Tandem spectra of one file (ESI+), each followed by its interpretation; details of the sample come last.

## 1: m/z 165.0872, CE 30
69.0336, 7 <C4H5O+ loss of CH8N2O3> / 74.0611, 1 / 75.0554, 3 <C2H7N2O+ loss of C3H6O3> / 83.0692, 1 / 85.0286, 1 <C4H5O2+ loss of CH8N2O2> / 96.1202, 1 / 103.0391, 10 <C4H7O3+ loss of CH6N2O> / 147.0766, 3 <C5H11N2O3+ loss of H2O> / 148.0605, 4 <C5H10NO4+ loss of NH3> / 148.0871, 1 / 154.1749, 1 / 165.0873, 100 <precursor>
Result: Ion C5H13N2O4+, likely [M+H]+ of C5H12N2O4; structure open. (p = 0.71). Observed at 8.2 min.
Candidates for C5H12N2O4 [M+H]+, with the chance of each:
  2,3,4,5-tetrahydroxypentanimidamide, N=C(N)C(O)C(O)C(O)CO, p=10%
  2-hydrazinyl-5-(hydroxymethyl)oxolane-3,4-diol, NNC1OC(CO)C(O)C1O, p=7%
  3-amino-6-(hydroxymethyl)oxazinane-4,5-diol, NC1NOC(CO)C(O)C1O, p=4%
  NNC1OCC(O)C(O)C1O (in silico), p=3%
  other, p=76%

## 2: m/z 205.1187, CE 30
60.0448, 1 / 70.0654, 2 / 72.0446, 2 / 74.0238, 11 <C2H4NO2+> / 76.0758, 2 / 82.0652, 100 <C5H8N+> / 99.0917, 1 / 100.0758, 2 / 101.9640, 1 / 110.0604, 2 / 114.0915, 10 <C6H12NO+ loss of C2H5NO3> / 116.0708, 12 <C5H10NO2+ loss of C3H7NO2> / 123.0918, 1 / 124.0759, 69 <C7H10NO+ loss of CH7NO3> / 128.0707, 7 <C6H10NO2+ loss of C2H7NO2> / 141.1023, 73 <C7H13N2O+ loss of CH2O2 + H2O> / 142.0864, 5 <C7H12NO2+ loss of CH5NO2> / 144.0658, 1 / 145.0971, 4 <C6H13N2O2+ loss of C2H4O2> / 170.0815, 5 <C8H12NO3+ loss of H2O + NH3> / 177.1126, 2 / 187.1080, 71 <C8H15N2O3+ loss of H2O> / 188.0921, 2 / 205.1169, 3 <precursor>
Result: Ion C8H17N2O4+, likely [M+H]+ of C8H16N2O4; structure open. Likely class: Carboxylic acids and derivatives. (p = 0.99). Observed at 8.1 min.
Candidates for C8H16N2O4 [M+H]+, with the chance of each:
  CC(=O)NCCC(O)CC(N)C(=O)O (in silico), p=16%
  N6-Acetyl-5S-hydroxy-lysine, CC(=O)NCC(O)CCC(N)C(=O)O, p=10%
  other, p=74%

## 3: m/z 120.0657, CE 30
50.0578, 2 / 50.9220, 2 / 56.0498, 60 <C3H6N+ loss of CH2O2 + H2O> / 57.0338, 2 / 74.0601, 100 <C3H8NO+ loss of CH2O2> / 84.0443, 3 / 102.0551, 29 <C4H8NO2+ loss of H2O> / 120.0653, 8 <precursor>
Result: The ion is C4H10NO3+. (p = 1.00). Observed at 8.2 min.

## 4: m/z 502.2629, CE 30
70.0652, 5 <C4H8N+> / 84.0444, 2 <C4H6NO+> / 86.0600, 1 <C4H8NO+> / 102.0551, 13 <C4H8NO2+> / 113.0701, 1 / 114.0549, 5 <C5H8NO2+> / 115.0865, 6 <C5H11N2O+> / 173.0926, 6 <C7H13N2O3+> / 188.9157, 1 / 209.0922, 2 <C10H13N2O3+> / 215.1138, 6 <C8H15N4O3+> / 216.7688, 3 / 216.7938, 1 / 226.1189, 2 <C10H16N3O3+> / 227.1035, 1 / 243.0981, 2 <C10H15N2O5+> / 251.1138, 5 <C11H15N4O3+> / 260.1714, 2 <C10H22N5O3+> / 269.1253, 2 <C11H17N4O4+> / 292.0747, 1 / 344.1597, 1 / 415.1842, 9 <C20H25N5O5+•> / 445.2413, 4 <C18H33N6O7+ loss of C2H3NO> / 502.2626, 100 <precursor>
Result: Ion C20H36N7O8+, likely [M+H]+ of C20H35N7O8; structure open. (p = 0.92). Observed at 8.2 min.

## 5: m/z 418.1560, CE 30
55.0182, 2 / 57.0339, 2 / 69.0336, 7 <C4H5O+> / 73.0284, 2 / 76.0394, 100 <C2H6NO2+> / 85.0285, 47 <C4H5O2+> / 97.0285, 21 <C5H5O2+> / 99.0441, 3 / 101.0235, 1 / 109.0285, 2 / 115.0390, 2 / 127.0390, 48 <C6H7O3+> / 145.0496, 44 <C6H9O4+> / 163.0602, 10 <C6H11O5+> / 238.0924, 2 / 256.1025, 1 / 259.0814, 1
Result: The ion is C14H28NO13+. This ion alone may not settle the call. (p = 0.96). Observed at 8.3 min.

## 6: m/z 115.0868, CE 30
55.9489, 1 / 58.0656, 1 / 70.0262, 1 / 70.0653, 100 <C4H8N+ loss of CH3NO> / 72.0809, 7 <C4H10N+ loss of HNCO> / 97.0760, 3 / 98.0967, 3 / 115.0866, 21 <precursor>
Result: The ion is C5H11N2O+. (p = 1.00). Observed at 8.3 min.

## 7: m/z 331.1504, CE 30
69.0336, 3 / 85.0286, 14 <C4H5O2+> / 97.0286, 4 <C5H5O2+> / 127.0392, 5 <C6H7O3+> / 134.0602, 1 / 145.0497, 3 / 151.0867, 24 <C8H11N2O+> / 152.0708, 57 <C8H10NO2+> / 169.0974, 100 <C8H13N2O2+> / 212.9171, 2 / 212.9426, 4 / 313.1385, 2 / 331.1503, 23 <precursor>
Result: Ion C14H23N2O7+, likely [M+H]+ of C14H22N2O7; structure open. (p = 0.99). Observed at 8.3 min.
Candidates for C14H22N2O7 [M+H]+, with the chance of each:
  Cc1ncc(CO)c(CN)c1OC1OC(CO)C(O)C(O)C1O, p=18%
  Cc1ncc(COC2OC(CO)C(O)C(O)C2O)c(CN)c1O, p=15%
  other, p=67%

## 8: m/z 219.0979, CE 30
53.0389, 12 <C4H5+> / 73.0282, 2 / 74.0240, 2 / 77.0388, 3 / 84.0445, 22 <C4H6NO+> / 95.0493, 44 <C6H7O+> / 102.0554, 3 / 105.0450, 16 <C6H5N2+> / 130.0501, 100 <C5H8NO3+ loss of C3H7NO2> / 138.0553, 51 <C7H8NO2+ loss of CH7NO3> / 141.0007, 73 / 142.0503, 8 <C6H8NO3+ loss of C2H7NO2> / 156.0656, 44 <C7H10NO3+ loss of CH5NO2> / 166.0497, 2 / 173.0922, 10 <C7H13N2O3+ loss of CH2O2> / 184.0608, 93 <C8H10NO4+ loss of H2O + NH3> / 201.0875, 10 <C8H13N2O4+ loss of H2O> / 202.0714, 15 <C8H12NO5+ loss of NH3> / 219.0974, 13 <precursor>
Result: Ion C8H15N2O5+, likely [M+H]+ of C8H14N2O5; structure open. (p = 0.98). Observed at 8.2 min.

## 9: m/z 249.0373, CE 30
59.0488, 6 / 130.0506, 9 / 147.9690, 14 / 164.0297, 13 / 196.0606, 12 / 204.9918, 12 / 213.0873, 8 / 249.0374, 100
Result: Unassigned. Observed at 8.2 min.

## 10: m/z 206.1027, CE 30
60.0447, 3 <C2H6NO+> / 80.0496, 3 <C5H6N+> / 84.0445, 1 <C4H6NO+> / 96.0806, 1 / 110.0602, 5 <C6H8NO+ loss of C2H8O4> / 114.0551, 3 <C5H8NO2+ loss of C3H8O3> / 120.0027, 1 / 122.0603, 7 <C7H8NO+ loss of CH8O4> / 124.0760, 3 <C7H10NO+ loss of CH6O4> / 126.0553, 1 <C6H8NO2+ loss of C2H8O3> / 132.0661, 3 <C5H10NO3+ loss of C3H6O2> / 134.0609, 2 <C8H8NO+ loss of H8O4> / 140.0707, 4 <C7H10NO2+ loss of CH6O3> / 142.0865, 1 <C7H12NO2+ loss of CH2O2 + H2O> / 152.0709, 7 <C8H10NO2+ loss of 3 H2O> / 160.0969, 1 <C7H14NO3+ loss of CH2O2> / 170.0813, 18 <C8H12NO3+ loss of 2 H2O> / 188.0919, 18 <C8H14NO4+ loss of H2O> / 206.1026, 100 <precursor>
Result: Ion C8H16NO5+, likely [M+H]+ of C8H15NO5; structure open. (p = 0.86). Observed at 8.2 min.
Candidates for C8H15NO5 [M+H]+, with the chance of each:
  Casuarine, OCC1C(O)C(O)C2C(O)C(O)CN12, p=27%
  uniflorine A, OC1CN2CC(O)C(O)C2C(O)C1O, p=6%
  O=CC1C(O)C(O)C(O)CN1CCO, p=4%
  other, p=63%

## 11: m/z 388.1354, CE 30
69.0336, 1 / 76.0394, 2 / 81.0449, 10 <C4H5N2+> / 97.0293, 1 / 122.0714, 100 <C6H8N3+> / 124.0397, 4 / 127.0388, 2 / 140.0820, 73 <C6H10N3O+> / 302.1349, 6 <C12H20N3O6+ loss of C3H2O3> / 344.1455, 52 <C14H22N3O7+ loss of CO2> / 388.1352, 63 <precursor>
Result: Ion C15H22N3O9+, likely [M+H]+ of C15H21N3O9; structure open. (p = 0.96). Observed at 8.3 min.

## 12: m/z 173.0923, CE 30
70.0653, 100 <C4H8N+> / 127.0503, 4 <C5H7N2O2+ loss of C2H6O> / 173.0923, 26 <precursor>
Result: Ion C7H13N2O3+, likely [M+H]+ of C7H12N2O3; structure open. Likely class: Carboxylic acids and derivatives. (p = 0.97). Observed at 8.2 min.
Candidates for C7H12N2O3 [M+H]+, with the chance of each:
  H-pro-gly-oh, O=C(O)CNC(=O)C1CCCN1, p=30%
  other, p=70%

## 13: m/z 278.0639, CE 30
57.0339, 1 / 73.0286, 2 / 102.0317, 4 / 146.0214, 100 <C6H5NNaO2+> / 155.0315, 7 <C5H8NaO4+> / 278.0638, 12 <precursor>
Result: Ion C11H13NNaO6+, likely [M+Na]+ of C11H13NO6; structure open. (p = 0.97). Observed at 8.2 min.
Candidates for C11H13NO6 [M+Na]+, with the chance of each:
  ribosylnicotinic acid, O=C([O-])c1ccc[n+](C2OC(CO)C(O)C2O)c1, p=12%
  O=C(OC1OCC(O)C(O)C1O)c1ccccn1 (in silico), p=11%
  O=C(OC1OC(CO)C(O)C1O)c1cccnc1, p=6%
  O=C([O-])c1ccc[n+](C2OCC(O)C(O)C2O)c1, p=6%
  other, p=65%

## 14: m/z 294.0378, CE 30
73.0285, 2 / 161.9953, 100 <C6H5KNO2+> / 171.0063, 4 / 294.0378, 22 <precursor>
Result: The ion is C11H13KNO6+. This ion alone may not settle the call. (p = 0.98). Observed at 8.2 min.

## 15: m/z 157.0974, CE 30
58.0655, 1 / 70.0653, 11 <C4H8N+ loss of C3H5NO2> / 97.0761, 1 / 111.0920, 2 / 112.0953, 2 / 115.0867, 100 <C5H11N2O+ loss of C2H2O> / 139.0866, 5 <C7H11N2O+ loss of H2O> / 140.1433, 2 / 157.0974, 11 <precursor>
Result: The ion is C7H13N2O2+. (p = 1.00). Observed at 8.3 min.

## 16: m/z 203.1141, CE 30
60.0559, 7 / 70.0652, 8 <C4H8N+> / 71.0492, 1 <C4H7O+> / 72.0807, 1 <C4H10N+> / 88.0757, 1 <C4H10NO+> / 98.0602, 4 <C5H8NO+> / 100.0759, 4 <C5H10NO+> / 112.0870, 4 <C5H10N3+ loss of C2H5NO3> / 113.0705, 1 <C5H9N2O+ loss of C2H6N2O2> / 115.0867, 5 <C5H11N2O+ loss of C2H4N2O2> / 116.0707, 11 <C5H10NO2+ loss of C2H5N3O> / 130.0976, 2 <C5H12N3O+ loss of C2H3NO2> / 143.0814, 4 <C6H11N2O2+ loss of CH4N2O> / 144.0657, 32 <C6H10NO3+ loss of CH5N3> / 155.0813, 2 / 157.1087, 1 <C6H13N4O+ loss of CH2O2> / 158.0925, 13 <C6H12N3O2+ loss of CH3NO> / 161.0921, 3 <C6H13N2O3+ loss of CH2N2> / 175.1191, 32 <C6H15N4O2+ loss of CO> / 185.1048, 1 / 186.0876, 10 <C7H12N3O3+ loss of NH3> / 203.1141, 100 <precursor>
Result: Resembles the [M+H]+ spectrum of C4:0 N-Acyl Arginine (CCCC(=O)NC(CCCN=C(N)N)C(=O)O, m/z 245.1608); the precursor differs by -C3H6. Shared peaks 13, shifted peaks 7. Likely C7H14N4O3, observed as [M+H]+. Observed at 8.2 min.

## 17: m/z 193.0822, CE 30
69.0336, 1 / 73.0397, 2 / 85.0284, 1 / 85.0647, 3 / 87.0443, 2 / 97.0286, 1 / 103.0503, 11 <C3H7N2O2+ loss of C3H6O3> / 129.0658, 21 <C5H9N2O2+ loss of CH2O2 + H2O> / 131.0449, 1 / 161.0237, 1 / 175.0715, 72 <C6H11N2O4+ loss of H2O> / 193.0822, 100 <precursor>
Result: Ion C6H13N2O5+, likely [M+H]+ of C6H12N2O5; structure open. (p = 0.87). Observed at 8.2 min.

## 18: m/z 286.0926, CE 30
73.0285, 17 <C3H5O2+> / 85.0285, 5 <C4H5O2+> / 99.0442, 4 / 124.0395, 100 <C6H6NO2+> / 145.0499, 1 / 286.0928, 3 <precursor>
Result: The ion is C12H16NO7+. (p = 1.00). Observed at 8.2 min.
Candidates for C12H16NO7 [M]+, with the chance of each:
  N-Glucosylnicotinate, O=C(O)c1ccc[n+](C2OC(CO)C(O)C(O)C2O)c1, p=42%
  O=CC(O)C(O)C(O)C(O)C[n+]1cccc(C(=O)O)c1 (in silico), p=4%
  other, p=54%

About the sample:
Species: Arabidopsis thaliana
Acquired on: Thermo Q Exactive HF hybrid Orbitrap
Sample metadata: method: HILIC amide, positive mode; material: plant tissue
Study: Arabidopsis Nit1 knockout metabolomics
Repository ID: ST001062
